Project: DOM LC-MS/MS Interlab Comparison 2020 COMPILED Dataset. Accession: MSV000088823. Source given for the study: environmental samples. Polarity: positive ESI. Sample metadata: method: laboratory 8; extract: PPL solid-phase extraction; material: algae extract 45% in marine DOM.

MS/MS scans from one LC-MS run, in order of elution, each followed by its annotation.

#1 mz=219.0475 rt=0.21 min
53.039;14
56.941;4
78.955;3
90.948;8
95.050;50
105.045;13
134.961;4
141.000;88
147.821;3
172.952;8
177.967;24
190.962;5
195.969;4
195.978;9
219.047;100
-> [M+H]+ of C12H10O2S: Diphenylsulfone, O=S(=O)(c1ccccc1)c1ccccc1, or an isomer much like it. Likely class: Benzene and substituted derivatives. Confidence 0.96.
Possible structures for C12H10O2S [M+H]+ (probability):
Diphenylsulfone, O=S(=O)(c1ccccc1)c1ccccc1 0.46
none of these 0.54
Assigned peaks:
53.039 = C4H5+
95.050 = C6H7O+
141.000 = C6H5O2S+
219.047 = precursor

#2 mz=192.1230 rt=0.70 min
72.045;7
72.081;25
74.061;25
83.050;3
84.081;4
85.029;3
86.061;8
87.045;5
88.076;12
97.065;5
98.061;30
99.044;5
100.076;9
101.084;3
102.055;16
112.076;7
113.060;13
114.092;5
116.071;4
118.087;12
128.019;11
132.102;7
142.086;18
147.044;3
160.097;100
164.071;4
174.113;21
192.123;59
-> Likely formula C8H17NO4 ([M+H]+, ion C8H18NO4+). Confidence 0.91.
Assigned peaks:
72.045 = C3H6NO+
72.081 = C4H10N+
74.061 = C3H8NO+
86.061 = C4H8NO+
87.045 = C4H7O2+
88.076 = C4H10NO+
97.065 = C6H9O+
98.061 = C5H8NO+
99.044 = C5H7O2+
100.076 = C5H10NO+
102.055 = C4H8NO2+
112.076 = C6H10NO+
113.060 = C6H9O2+
114.092 = C6H12NO+
116.071 = C5H10NO2+
118.087 = C5H12NO2+
132.102 = C6H14NO2+
142.086 = C7H12NO2+
160.097 = C7H14NO3+
174.113 = C8H16NO3+
192.123 = precursor

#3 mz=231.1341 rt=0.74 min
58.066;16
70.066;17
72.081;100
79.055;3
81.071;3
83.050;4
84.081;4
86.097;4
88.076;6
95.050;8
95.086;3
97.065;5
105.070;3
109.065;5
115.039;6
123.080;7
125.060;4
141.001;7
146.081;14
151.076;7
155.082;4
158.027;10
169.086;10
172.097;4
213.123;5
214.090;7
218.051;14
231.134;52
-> The ion is C10H19N2O4+. Confidence 0.97.
Assigned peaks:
58.066 = C3H8N+
70.066 = C4H8N+
72.081 = C4H10N+
88.076 = C4H10NO+
95.050 = C6H7O+
97.065 = C6H9O+
109.065 = C7H9O+
115.039 = C5H7O3+
123.080 = C8H11O+
146.081 = C6H12NO3+
151.076 = C9H11O2+
169.086 = C9H13O3+
172.097 = C8H14NO3+
231.134 = precursor

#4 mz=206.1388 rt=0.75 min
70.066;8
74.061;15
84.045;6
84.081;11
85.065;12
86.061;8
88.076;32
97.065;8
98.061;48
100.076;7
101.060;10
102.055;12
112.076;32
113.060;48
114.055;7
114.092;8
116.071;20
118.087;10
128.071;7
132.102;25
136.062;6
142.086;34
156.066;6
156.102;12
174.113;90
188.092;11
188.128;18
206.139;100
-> The ion is C9H20NO4+. Confidence 1.00.
Assigned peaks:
70.066 = C4H8N+
74.061 = C3H8NO+
84.045 = C4H6NO+
84.081 = C5H10N+
85.065 = C5H9O+
86.061 = C4H8NO+
88.076 = C4H10NO+
97.065 = C6H9O+
98.061 = C5H8NO+
100.076 = C5H10NO+
101.060 = C5H9O2+
102.055 = C4H8NO2+
112.076 = C6H10NO+
113.060 = C6H9O2+
114.092 = C6H12NO+
116.071 = C5H10NO2+
118.087 = C5H12NO2+
128.071 = C6H10NO2+
132.102 = C6H14NO2+
142.086 = C7H12NO2+
156.102 = C8H14NO2+
174.113 = C8H16NO3+
188.128 = C9H18NO3+
206.139 = precursor

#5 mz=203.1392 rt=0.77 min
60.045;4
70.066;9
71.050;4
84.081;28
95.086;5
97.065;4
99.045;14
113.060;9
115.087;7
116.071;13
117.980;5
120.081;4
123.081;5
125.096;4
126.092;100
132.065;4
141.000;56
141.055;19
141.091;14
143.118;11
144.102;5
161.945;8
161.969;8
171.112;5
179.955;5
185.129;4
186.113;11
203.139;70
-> The ion is C9H19N2O3+. Confidence 0.98.
Assigned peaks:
60.045 = C2H6NO+
70.066 = C4H8N+
84.081 = C5H10N+
95.086 = C7H11+
97.065 = C6H9O+
99.045 = C5H7O2+
113.060 = C6H9O2+
115.087 = C5H11N2O+
116.071 = C5H10NO2+
123.081 = C8H11O+
126.092 = C7H12NO+
132.065 = C5H10NO3+
141.091 = C8H13O2+
143.118 = C7H15N2O+
144.102 = C7H14NO2+
171.112 = C8H15N2O2+
185.129 = C9H17N2O2+
186.113 = C9H16NO3+
203.139 = precursor

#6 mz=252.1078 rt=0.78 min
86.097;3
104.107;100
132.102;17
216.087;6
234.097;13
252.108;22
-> Likely formula C9H17NO7 ([M+H]+, ion C9H18NO7+). Confidence 0.95.
Assigned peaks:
104.107 = C5H14NO+
132.102 = C6H14NO2+
216.087 = C9H14NO5+
234.097 = C9H16NO6+
252.108 = precursor

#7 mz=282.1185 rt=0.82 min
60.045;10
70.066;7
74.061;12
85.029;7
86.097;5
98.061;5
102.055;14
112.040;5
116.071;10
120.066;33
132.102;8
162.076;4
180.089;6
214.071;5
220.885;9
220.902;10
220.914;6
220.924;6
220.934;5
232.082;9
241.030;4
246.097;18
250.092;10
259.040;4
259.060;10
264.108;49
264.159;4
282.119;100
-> Likely formula C10H19NO8 ([M+H]+, ion C10H20NO8+). Confidence 0.94.
Assigned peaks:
60.045 = C2H6NO+
70.066 = C4H8N+
74.061 = C3H8NO+
85.029 = C4H5O2+
86.097 = C5H12N+
98.061 = C5H8NO+
102.055 = C4H8NO2+
112.040 = C5H6NO2+
116.071 = C5H10NO2+
120.066 = C4H10NO3+
132.102 = C6H14NO2+
162.076 = C6H12NO4+
214.071 = C9H12NO5+
232.082 = C9H14NO6+
246.097 = C10H16NO6+
250.092 = C9H16NO7+
264.108 = C10H18NO7+
282.119 = precursor

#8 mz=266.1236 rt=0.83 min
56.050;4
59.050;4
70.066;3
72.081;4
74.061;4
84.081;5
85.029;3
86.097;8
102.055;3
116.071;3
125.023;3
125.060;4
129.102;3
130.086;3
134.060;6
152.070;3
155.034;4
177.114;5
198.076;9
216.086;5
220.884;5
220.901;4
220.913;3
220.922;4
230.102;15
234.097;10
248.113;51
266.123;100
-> Likely formula C10H19NO7 ([M+H]+, ion C10H20NO7+). Confidence 0.79.
Assigned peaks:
56.050 = C3H6N+
59.050 = C3H7O+
70.066 = C4H8N+
72.081 = C4H10N+
74.061 = C3H8NO+
84.081 = C5H10N+
85.029 = C4H5O2+
86.097 = C5H12N+
102.055 = C4H8NO2+
116.071 = C5H10NO2+
125.023 = C6H5O3+
125.060 = C7H9O2+
130.086 = C6H12NO2+
134.060 = C8H8NO+
152.070 = C8H10NO2+
155.034 = C7H7O4+
198.076 = C9H12NO4+
216.086 = C9H14NO5+
230.102 = C10H16NO5+
234.097 = C9H16NO6+
248.113 = C10H18NO6+
266.123 = precursor
